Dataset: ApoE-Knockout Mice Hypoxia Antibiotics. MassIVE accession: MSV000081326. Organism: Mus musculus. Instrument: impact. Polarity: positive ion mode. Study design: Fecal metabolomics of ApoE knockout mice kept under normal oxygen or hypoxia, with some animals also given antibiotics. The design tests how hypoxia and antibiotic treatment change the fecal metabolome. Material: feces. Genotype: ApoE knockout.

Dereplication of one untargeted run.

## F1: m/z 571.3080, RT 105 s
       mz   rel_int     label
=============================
  126.055         6 C6H8NO2+
  127.088         5
  133.061         6 C4H9N2O3+
  185.165         5 C10H21N2O+
  213.088        16
  215.140        42 C10H19N2O3+
  225.124         5 C11H17N2O3+
  230.114       100 C9H16N3O4+
  231.117        12
  243.134        27
Assignment: Ion C25H43N6O9+, likely [M+H]+ of C25H42N6O9; structure open. Class: Polypeptides.
Possible structures for C25H42N6O9 [M+H]+ (probability): CCC(C)C(NC(=O)C(N)CCC(=O)O)C(=O)NC(C(=O)N1CCCC1C(=O)NC(CC(N)=O)C(=O)O)C(C)C (0.49); something else (0.51)

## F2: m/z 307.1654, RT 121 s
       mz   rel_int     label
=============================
  122.059         8 C7H8NO+
  124.075         8 C7H10NO+
  136.076       100 C8H10NO+
  137.079        14
  138.090        57 C8H12NO+
  139.097         7
  140.072         6 C7H10NO2+
  152.072        14
  164.070        85 C9H10NO2+
  165.076         8
Assignment: Ion formula C16H23N2O4+; adduct and structure open.

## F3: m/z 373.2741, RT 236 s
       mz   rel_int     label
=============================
   95.084        11  C7H11+
  109.101        12  C8H13+
  121.100        17
  133.105        11
  135.115        13
  145.103        14
  149.095       100 C10H13O+
  149.136        11
  185.135        12
  355.260        17
Assignment: Ion formula C24H37O3+; adduct and structure open.

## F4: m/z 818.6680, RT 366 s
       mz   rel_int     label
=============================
  184.074       100
  185.077        14
  264.270        10 C18H34N+
  265.248         5
  282.278        23 C18H36NO+
  283.286         7
  300.293         7
  620.595         5 C40H78NO3+
  638.606        33 C40H80NO4+
  639.612         8
Assignment: Level 4: C46H91NO10 | [M+H]+.
